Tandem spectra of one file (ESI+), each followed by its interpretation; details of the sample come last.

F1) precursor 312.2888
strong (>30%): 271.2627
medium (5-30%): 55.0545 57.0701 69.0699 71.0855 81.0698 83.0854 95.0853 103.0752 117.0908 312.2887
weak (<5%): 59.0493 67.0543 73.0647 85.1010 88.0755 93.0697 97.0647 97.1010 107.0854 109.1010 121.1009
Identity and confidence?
Best ion formula, uncertain: C19H38NO2+. Estimated probability 0.75. RT = 3.6 min.
Peak assignments: 312.2887 precursor | 271.2627 C17H35O2+ (loss of C2H3N) | 117.0908 C6H13O2+ (loss of C13H25N) | 103.0752 C5H11O2+ | 97.1010 C7H13+ | 95.0853 C7H11+ | 85.1010 C6H13+ | 83.0854 C6H11+ | 81.0698 C6H9+ | 71.0855 C5H11+ | 69.0699 C5H9+ | 57.0701 C4H9+ | 55.0545 C4H7+

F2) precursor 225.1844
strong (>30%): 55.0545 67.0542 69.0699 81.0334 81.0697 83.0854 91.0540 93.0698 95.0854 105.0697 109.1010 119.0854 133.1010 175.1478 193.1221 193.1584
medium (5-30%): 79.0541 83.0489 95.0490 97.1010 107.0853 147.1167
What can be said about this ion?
Ion formula C14H25O2+; adduct and structure open. Likely class: Fatty Acyls. Estimated probability 0.98. RT = 3.5 min.
Peak assignments: 193.1584 C13H21O+ (loss of CH4O) | 175.1478 C13H19+ (loss of CH6O2) | 147.1167 C11H15+ (loss of C3H10O2) | 119.0854 C9H11+ (loss of C5H14O2) | 109.1010 C8H13+ (loss of C6H12O2) | 107.0853 C8H11+ (loss of C6H14O2) | 105.0697 C8H9+ (loss of C6H16O2) | 97.1010 C7H13+ (loss of C7H12O2) | 95.0854 C7H11+ (loss of C7H14O2) | 95.0490 C6H7O+ (loss of C8H18O) | 93.0698 C7H9+ (loss of C7H16O2) | 91.0540 C7H7+ (loss of C7H18O2) | 83.0854 C6H11+ (loss of C8H14O2) | 83.0489 C5H7O+ (loss of C9H18O) | 81.0697 C6H9+ (loss of C8H16O2) | 81.0334 C5H5O+ (loss of C9H20O) | 79.0541 C6H7+ (loss of C8H18O2) | 69.0699 C5H9+ (loss of C9H16O2) | 67.0542 C5H7+ (loss of C9H18O2) | 55.0545 C4H7+ (loss of C10H18O2)

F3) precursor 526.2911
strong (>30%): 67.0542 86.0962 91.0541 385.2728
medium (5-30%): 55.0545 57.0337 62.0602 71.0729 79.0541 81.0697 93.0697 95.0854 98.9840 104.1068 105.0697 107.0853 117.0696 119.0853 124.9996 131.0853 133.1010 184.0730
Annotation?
Ion formula C27H45NO7P+; adduct and structure open. Likely class: Glycerophospholipids. Estimated probability 0.97. RT = 2.9 min.
Peak assignments: 385.2728 C25H37O3+ (loss of C2H8NO4P) | 184.0730 C5H15NO4P+ | 133.1010 C10H13+ | 131.0853 C10H11+ | 124.9996 C2H6O4P+ | 119.0853 C9H11+ | 117.0696 C9H9+ | 107.0853 C8H11+ | 105.0697 C8H9+ | 104.1068 C5H14NO+ | 98.9840 H4O4P+ | 95.0854 C7H11+ | 93.0697 C7H9+ | 91.0541 C7H7+ | 86.0962 C5H12N+ | 81.0697 C6H9+ | 79.0541 C6H7+ | 67.0542 C5H7+ | 62.0602 C2H8NO+ | 57.0337 C3H5O+ | 55.0545 C4H7+

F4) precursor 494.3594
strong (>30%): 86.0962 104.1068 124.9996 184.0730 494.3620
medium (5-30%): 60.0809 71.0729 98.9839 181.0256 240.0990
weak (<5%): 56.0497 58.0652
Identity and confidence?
Lipid LPC O-17:1 (C25H52NO6P, [M+H]+); chains and positions are not fixed. Estimated probability 0.98. RT = 3.1 min.
Peak assignments: 494.3620 precursor | 240.0990 C8H19NO5P+ | 184.0730 C5H15NO4P+ | 181.0256 C5H10O5P+ | 124.9996 C2H6O4P+ | 104.1068 C5H14NO+ | 98.9839 H4O4P+ | 86.0962 C5H12N+ | 60.0809 C3H10N+

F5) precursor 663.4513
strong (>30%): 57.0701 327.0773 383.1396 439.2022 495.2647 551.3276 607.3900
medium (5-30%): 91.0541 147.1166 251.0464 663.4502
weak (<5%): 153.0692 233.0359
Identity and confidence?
No annotation. RT = 4.8 min

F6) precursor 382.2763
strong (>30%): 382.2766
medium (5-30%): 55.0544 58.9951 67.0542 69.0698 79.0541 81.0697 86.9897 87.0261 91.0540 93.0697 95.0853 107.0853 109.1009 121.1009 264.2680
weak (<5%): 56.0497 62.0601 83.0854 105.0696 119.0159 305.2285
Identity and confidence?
Best ion formula, uncertain: C22H40NO2S+. Estimated probability 0.51. RT = 3.4 min.
Chance of each structure for C22H39NO2S [M+H]+: CCCCCC=CCC=CCCCCCCCC1NC(C(=O)OC)CS1 (in silico) 0.15 | other 0.85
Peak assignments: 382.2766 precursor | 305.2285 C20H33S+ (loss of C2H7NO2) | 264.2680 C18H34N+ (loss of C4H6O2S) | 121.1009 C9H13+ | 119.0159 C4H7O2S+ | 109.1009 C8H13+ | 107.0853 C8H11+ | 105.0696 C8H9+ | 95.0853 C7H11+ | 93.0697 C7H9+ | 91.0540 C7H7+ | 87.0261 C4H7S+ | 86.9897 C3H3OS+ | 83.0854 C6H11+ | 81.0697 C6H9+ | 79.0541 C6H7+ | 69.0698 C5H9+ | 67.0542 C5H7+ | 62.0601 C2H8NO+ | 58.9951 C2H3S+ | 56.0497 C3H6N+ | 55.0544 C4H7+

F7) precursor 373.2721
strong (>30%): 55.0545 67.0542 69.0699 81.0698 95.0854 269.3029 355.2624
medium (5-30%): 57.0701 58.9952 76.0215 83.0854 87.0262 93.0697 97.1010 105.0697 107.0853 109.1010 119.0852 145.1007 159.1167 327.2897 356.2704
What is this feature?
Best ion formula, uncertain: C24H37O3+. Estimated probability 0.89. RT = 3.3 min.
Peak assignments: 356.2704 C24H36O2+• | 355.2624 C24H35O2+ (loss of H2O) | 159.1167 C12H15+ | 145.1007 C11H13+ | 119.0852 C9H11+ | 109.1010 C8H13+ | 107.0853 C8H11+ | 105.0697 C8H9+ | 97.1010 C7H13+ | 95.0854 C7H11+ | 93.0697 C7H9+ | 83.0854 C6H11+ | 81.0698 C6H9+ | 69.0699 C5H9+ | 67.0542 C5H7+ | 57.0701 C4H9+ | 55.0545 C4H7+

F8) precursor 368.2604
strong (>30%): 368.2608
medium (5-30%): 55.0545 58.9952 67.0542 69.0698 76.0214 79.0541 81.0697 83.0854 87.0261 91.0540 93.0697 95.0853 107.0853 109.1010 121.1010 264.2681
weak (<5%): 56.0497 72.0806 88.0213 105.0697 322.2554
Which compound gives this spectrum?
C21H38NO2S+; most likely C21H37NO2S as [M+H]+. No structure assigned. Likely class: Carboxylic acids and derivatives. Estimated probability 0.78. RT = 3.3 min.
Chance of each structure for C21H37NO2S [M+H]+: CCCCCC=CCC=CCCCCCCCC1NC(C(=O)O)CS1 (in silico) 0.22 | other 0.78
Peak assignments: 368.2608 precursor | 322.2554 C20H36NS+ (loss of CH2O2) | 264.2681 C18H34N+ (loss of C3H4O2S) | 121.1010 C9H13+ | 109.1010 C8H13+ | 107.0853 C8H11+ | 105.0697 C8H9+ | 95.0853 C7H11+ | 93.0697 C7H9+ | 91.0540 C7H7+ | 88.0213 C3H6NS+ | 87.0261 C4H7S+ | 83.0854 C6H11+ | 81.0697 C6H9+ | 79.0541 C6H7+ | 76.0214 C2H6NS+ | 72.0806 C4H10N+ | 69.0698 C5H9+ | 67.0542 C5H7+ | 58.9952 C2H3S+ | 56.0497 C3H6N+ | 55.0545 C4H7+

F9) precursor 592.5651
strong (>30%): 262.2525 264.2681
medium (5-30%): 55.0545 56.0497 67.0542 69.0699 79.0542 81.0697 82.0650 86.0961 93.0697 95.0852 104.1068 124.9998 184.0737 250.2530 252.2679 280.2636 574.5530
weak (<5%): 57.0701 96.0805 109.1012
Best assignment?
Lipid: Cer 38:2;O2 (C38H73NO3, [M+H]+). RT = 4.4 min.
Peak assignments: 574.5530 C38H72NO2+ (loss of H2O) | 280.2636 C18H34NO+ | 264.2681 C18H34N+ | 262.2525 C18H32N+ | 252.2679 C17H34N+ | 250.2530 C17H32N+ | 109.1012 C8H13+ | 96.0805 C6H10N+ | 95.0852 C7H11+ | 93.0697 C7H9+ | 82.0650 C5H8N+ | 81.0697 C6H9+ | 79.0542 C6H7+ | 69.0699 C5H9+ | 67.0542 C5H7+ | 56.0497 C3H6N+ | 55.0545 C4H7+

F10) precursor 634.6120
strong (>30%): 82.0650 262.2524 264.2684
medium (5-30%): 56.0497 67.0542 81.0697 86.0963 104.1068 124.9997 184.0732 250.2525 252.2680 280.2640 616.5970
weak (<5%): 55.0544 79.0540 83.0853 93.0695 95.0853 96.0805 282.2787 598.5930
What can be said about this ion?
Fragments are those of a ceramide. Mass fits Cer 41:2;O2, C41H79NO3, as [M+H]+. RT = 4.8 min.
Peak assignments: 598.5930 C41H76NO+ (loss of 2 H2O) | 282.2787 C18H36NO+ | 280.2640 C18H34NO+ | 264.2684 C18H34N+ | 262.2524 C18H32N+ | 252.2680 C17H34N+ | 250.2525 C17H32N+ | 96.0805 C6H10N+ | 95.0853 C7H11+ | 83.0853 C6H11+ | 82.0650 C5H8N+ | 81.0697 C6H9+ | 79.0540 C6H7+ | 67.0542 C5H7+ | 56.0497 C3H6N+ | 55.0544 C4H7+

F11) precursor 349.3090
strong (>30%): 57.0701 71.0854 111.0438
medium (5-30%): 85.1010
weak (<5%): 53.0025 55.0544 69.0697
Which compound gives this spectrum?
Ion formula C23H41O2+; adduct and structure open. Estimated probability 1.00. RT = 3.4 min.
Peak assignments: 111.0438 C6H7O2+ | 85.1010 C6H13+ | 71.0854 C5H11+ | 57.0701 C4H9+

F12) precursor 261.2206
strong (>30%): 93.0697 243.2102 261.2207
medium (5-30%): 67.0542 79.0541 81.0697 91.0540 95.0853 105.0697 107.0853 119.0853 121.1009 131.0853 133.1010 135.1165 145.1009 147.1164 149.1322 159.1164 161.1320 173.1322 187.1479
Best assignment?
Ion formula C18H29O+; adduct and structure open. Estimated probability 1.00. RT = 3.4 min.
Peak assignments: 261.2207 precursor | 243.2102 C18H27+ (loss of H2O) | 187.1479 C14H19+ (loss of C4H10O) | 173.1322 C13H17+ (loss of C5H12O) | 161.1320 C12H17+ (loss of C6H12O) | 159.1164 C12H15+ (loss of C6H14O) | 149.1322 C11H17+ (loss of C7H12O) | 147.1164 C11H15+ (loss of C7H14O) | 145.1009 C11H13+ (loss of C7H16O) | 135.1165 C10H15+ (loss of C8H14O) | 133.1010 C10H13+ (loss of C8H16O) | 131.0853 C10H11+ (loss of C8H18O) | 121.1009 C9H13+ (loss of C9H16O) | 119.0853 C9H11+ (loss of C9H18O) | 107.0853 C8H11+ (loss of C10H18O) | 105.0697 C8H9+ (loss of C10H20O) | 95.0853 C7H11+ (loss of C11H18O) | 93.0697 C7H9+ (loss of C11H20O) | 91.0540 C7H7+ (loss of C11H22O) | 81.0697 C6H9+ (loss of C12H20O) | 79.0541 C6H7+ (loss of C12H22O) | 67.0542 C5H7+ (loss of C13H22O)

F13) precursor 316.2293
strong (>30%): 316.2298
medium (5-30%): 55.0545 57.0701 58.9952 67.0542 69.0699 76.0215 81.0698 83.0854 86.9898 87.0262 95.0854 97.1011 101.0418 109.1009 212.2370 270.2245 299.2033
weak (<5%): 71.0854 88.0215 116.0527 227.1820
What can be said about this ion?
C17H34NO2S+; most likely C17H33NO2S as [M+H]+. No structure assigned. Estimated probability 0.97. RT = 3.2 min.
Chance of each structure for C17H33NO2S [M+H]+: 2-tridecyl-1,3-thiazolidine-4-carboxylic acid, CCCCCCCCCCCCCC1NC(C(=O)O)CS1 0.42 | other 0.58
Peak assignments: 316.2298 precursor | 299.2033 C17H31O2S+ (loss of NH3) | 270.2245 C16H32NS+ (loss of CH2O2) | 227.1820 C14H27S+ (loss of C3H7NO2) | 212.2370 C14H30N+ (loss of C3H4O2S) | 116.0527 C5H10NS+ | 109.1009 C8H13+ | 101.0418 C5H9S+ | 97.1011 C7H13+ | 95.0854 C7H11+ | 88.0215 C3H6NS+ | 87.0262 C4H7S+ | 86.9898 C3H3OS+ | 83.0854 C6H11+ | 81.0698 C6H9+ | 76.0215 C2H6NS+ | 71.0854 C5H11+ | 69.0699 C5H9+ | 67.0542 C5H7+ | 58.9952 C2H3S+ | 57.0701 C4H9+ | 55.0545 C4H7+

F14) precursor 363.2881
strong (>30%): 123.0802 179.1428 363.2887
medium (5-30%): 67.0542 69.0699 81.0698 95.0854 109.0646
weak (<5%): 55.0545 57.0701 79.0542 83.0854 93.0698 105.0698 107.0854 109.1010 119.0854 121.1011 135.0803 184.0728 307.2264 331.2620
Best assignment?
Ion formula C23H39O3+; adduct and structure open. Likely class: Fatty Acyls. Possibly formed in the source. Estimated probability 0.96. RT = 3.3 min.
Peak assignments: 363.2887 precursor | 331.2620 C22H35O2+ (loss of CH4O) | 307.2264 C19H31O3+ (loss of C4H8) | 179.1428 C12H19O+ (loss of C11H20O2) | 135.0803 C9H11O+ | 123.0802 C8H11O+ | 121.1011 C9H13+ | 119.0854 C9H11+ | 109.1010 C8H13+ | 109.0646 C7H9O+ | 107.0854 C8H11+ | 105.0698 C8H9+ | 95.0854 C7H11+ | 93.0698 C7H9+ | 83.0854 C6H11+ | 81.0698 C6H9+ | 79.0542 C6H7+ | 69.0699 C5H9+ | 67.0542 C5H7+ | 57.0701 C4H9+ | 55.0545 C4H7+

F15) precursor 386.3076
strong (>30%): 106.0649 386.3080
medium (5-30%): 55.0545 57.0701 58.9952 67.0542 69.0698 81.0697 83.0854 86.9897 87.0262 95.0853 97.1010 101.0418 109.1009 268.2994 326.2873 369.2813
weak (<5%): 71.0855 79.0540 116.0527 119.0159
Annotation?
Formula C22H43NO2S ([M+H]+), rings plus double bonds: 2. No structure assigned. RT = 3.6 min.
Peak assignments: 386.3080 precursor | 369.2813 C22H41O2S+ (loss of NH3) | 326.2873 C20H40NS+ (loss of C2H4O2) | 268.2994 C18H38N+ (loss of C4H6O2S) | 119.0159 C4H7O2S+ | 109.1009 C8H13+ | 106.0649 C7H8N+ | 101.0418 C5H9S+ | 97.1010 C7H13+ | 95.0853 C7H11+ | 87.0262 C4H7S+ | 86.9897 C3H3OS+ | 83.0854 C6H11+ | 81.0697 C6H9+ | 69.0698 C5H9+ | 67.0542 C5H7+ | 58.9952 C2H3S+ | 57.0701 C4H9+ | 55.0545 C4H7+

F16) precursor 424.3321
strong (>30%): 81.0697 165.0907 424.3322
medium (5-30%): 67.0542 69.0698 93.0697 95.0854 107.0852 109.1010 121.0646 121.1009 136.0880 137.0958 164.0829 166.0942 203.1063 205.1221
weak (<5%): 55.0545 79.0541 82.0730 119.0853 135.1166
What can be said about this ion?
Formula only (level 4): ion C29H44O2+; adduct uncertain. RT = 3.6 min.
Peak assignments: 424.3322 precursor | 205.1221 C13H17O2+ | 203.1063 C13H15O2+ | 165.0907 C10H13O2+ | 164.0829 C10H12O2+• | 137.0958 C9H13O+ | 136.0880 C9H12O+• | 135.1166 C10H15+ | 121.1009 C9H13+ | 121.0646 C8H9O+ | 119.0853 C9H11+ | 109.1010 C8H13+ | 107.0852 C8H11+ | 95.0854 C7H11+ | 93.0697 C7H9+ | 81.0697 C6H9+ | 79.0541 C6H7+ | 69.0698 C5H9+ | 67.0542 C5H7+

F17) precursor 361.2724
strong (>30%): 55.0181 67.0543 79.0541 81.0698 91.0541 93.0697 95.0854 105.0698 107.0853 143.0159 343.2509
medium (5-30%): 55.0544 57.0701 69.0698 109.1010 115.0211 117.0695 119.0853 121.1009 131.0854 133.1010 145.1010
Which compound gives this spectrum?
Ion formula C23H37O3+; adduct and structure open. Estimated probability 0.96. RT = 3.4 min.
Peak assignments: 145.1010 C11H13+ | 133.1010 C10H13+ | 131.0854 C10H11+ | 121.1009 C9H13+ | 119.0853 C9H11+ | 117.0695 C9H9+ | 109.1010 C8H13+ | 107.0853 C8H11+ | 105.0698 C8H9+ | 95.0854 C7H11+ | 93.0697 C7H9+ | 91.0541 C7H7+ | 81.0698 C6H9+ | 79.0541 C6H7+ | 69.0698 C5H9+ | 67.0543 C5H7+ | 57.0701 C4H9+ | 55.0544 C4H7+ | 55.0181 C3H3O+

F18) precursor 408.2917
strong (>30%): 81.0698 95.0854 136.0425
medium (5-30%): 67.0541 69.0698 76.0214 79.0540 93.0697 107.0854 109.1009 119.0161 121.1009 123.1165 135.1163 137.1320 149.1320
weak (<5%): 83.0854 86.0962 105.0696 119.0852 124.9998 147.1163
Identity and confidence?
C24H42NO2S+; most likely C24H41NO2S as [M+H]+. No structure assigned. Likely class: Prenol lipids. Estimated probability 0.98. RT = 3.0 min.
Chance of each structure for C24H41NO2S [M+H]+: COC(=O)C(N)CSCC=C(C)CCC=C(C)CCC=C(C)CCC=C(C)C 0.37 | COC(=O)C(CS)NCC=C(C)CCC=C(C)CCC=C(C)CCC=C(C)C 0.04 | COC(=O)C(N)CSC(C=C(C)CCC=C(C)C)CC=C(C)CCC=C(C)C 0.03 | other 0.56
Peak assignments: 149.1320 C11H17+ | 147.1163 C11H15+ | 137.1320 C10H17+ | 136.0425 C4H10NO2S+ | 135.1163 C10H15+ | 123.1165 C9H15+ | 121.1009 C9H13+ | 119.0852 C9H11+ | 119.0161 C4H7O2S+ | 109.1009 C8H13+ | 107.0854 C8H11+ | 105.0696 C8H9+ | 95.0854 C7H11+ | 93.0697 C7H9+ | 86.0962 C5H12N+ | 81.0698 C6H9+ | 79.0540 C6H7+ | 76.0214 C2H6NS+ | 69.0698 C5H9+ | 67.0541 C5H7+

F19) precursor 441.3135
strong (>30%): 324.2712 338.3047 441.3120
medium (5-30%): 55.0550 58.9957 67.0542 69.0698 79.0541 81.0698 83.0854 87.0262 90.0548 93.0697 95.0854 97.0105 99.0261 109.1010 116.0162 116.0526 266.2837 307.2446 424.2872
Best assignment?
Best ion formula, uncertain: C24H45N2O3S+. Estimated probability 0.54. RT = 3.3 min.
Peak assignments: 441.3120 precursor | 424.2872 C24H42NO3S+ (loss of NH3) | 338.3047 C21H40NO2+ (loss of C3H5NOS) | 324.2712 C20H38NS+ (loss of C4H7NO3) | 307.2446 C20H35S+ (loss of C4H10N2O3) | 266.2837 C18H36N+ (loss of C6H9NO3S) | 116.0526 C5H10NS+ | 116.0162 C4H6NOS+ | 109.1010 C8H13+ | 99.0261 C5H7S+ | 97.0105 C5H5S+ | 95.0854 C7H11+ | 93.0697 C7H9+ | 90.0548 C3H8NO2+ | 87.0262 C4H7S+ | 83.0854 C6H11+ | 81.0698 C6H9+ | 79.0541 C6H7+ | 69.0698 C5H9+ | 67.0542 C5H7+ | 58.9957 C2H3S+ | 55.0550 C4H7+

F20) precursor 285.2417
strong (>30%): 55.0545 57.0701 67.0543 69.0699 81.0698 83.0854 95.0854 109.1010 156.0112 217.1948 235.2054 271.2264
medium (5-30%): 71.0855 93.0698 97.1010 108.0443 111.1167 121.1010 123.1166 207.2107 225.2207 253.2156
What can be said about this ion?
C17H33O3+; most likely C17H32O3 as [M+H]+. No structure assigned. Estimated probability 0.95. RT = 3.2 min.
Chance of each structure for C17H32O3 [M+H]+: methyl 9-oxo-hexadecanoate, CCCCCCCC(=O)CCCCCCCC(=O)OC 0.31 | methyl 12-oxohexadecanoate, CCCCC(=O)CCCCCCCCCCC(=O)OC 0.08 | other 0.61
Peak assignments: 271.2264 C16H31O3+ (loss of CH2) | 253.2156 C16H29O2+ (loss of CH4O) | 235.2054 C16H27O+ (loss of CH6O2) | 225.2207 C15H29O+ (loss of C2H4O2) | 217.1948 C16H25+ (loss of CH8O3) | 207.2107 C15H27+ (loss of C2H6O3) | 123.1166 C9H15+ (loss of C8H18O3) | 121.1010 C9H13+ (loss of C8H20O3) | 111.1167 C8H15+ (loss of C9H18O3) | 109.1010 C8H13+ (loss of C9H20O3) | 97.1010 C7H13+ (loss of C10H20O3) | 95.0854 C7H11+ (loss of C10H22O3) | 93.0698 C7H9+ (loss of C10H24O3) | 83.0854 C6H11+ | 81.0698 C6H9+ | 71.0855 C5H11+ | 69.0699 C5H9+ | 67.0543 C5H7+ | 57.0701 C4H9+ | 55.0545 C4H7+

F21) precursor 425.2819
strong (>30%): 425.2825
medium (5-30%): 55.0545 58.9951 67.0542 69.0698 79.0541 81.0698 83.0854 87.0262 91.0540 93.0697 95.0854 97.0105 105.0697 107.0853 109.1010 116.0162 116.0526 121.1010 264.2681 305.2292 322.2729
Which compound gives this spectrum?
Best formula C23H40N2O3S as [M+H]+; not identified further. RT = 3.1 min.
Peak assignments: 425.2825 precursor | 322.2729 C20H36NO2+ (loss of C3H5NOS) | 305.2292 C20H33S+ (loss of C3H8N2O3) | 264.2681 C18H34N+ (loss of C5H7NO3S) | 121.1010 C9H13+ | 116.0526 C5H10NS+ | 116.0162 C4H6NOS+ | 109.1010 C8H13+ | 107.0853 C8H11+ | 105.0697 C8H9+ | 97.0105 C5H5S+ | 95.0854 C7H11+ | 93.0697 C7H9+ | 91.0540 C7H7+ | 87.0262 C4H7S+ | 83.0854 C6H11+ | 81.0698 C6H9+ | 79.0541 C6H7+ | 69.0698 C5H9+ | 67.0542 C5H7+ | 58.9951 C2H3S+ | 55.0545 C4H7+

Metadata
Sample origin: Mus musculus
Instrument: Q Exactive
Preparation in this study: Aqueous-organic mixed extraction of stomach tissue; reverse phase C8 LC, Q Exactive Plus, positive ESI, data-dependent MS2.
Stomach position: left
Health: Chagas disease (infected)
Material: stomach tissue
Method: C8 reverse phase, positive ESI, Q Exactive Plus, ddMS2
Time: 89 days
Project: Mice GIMap Stomach Positive
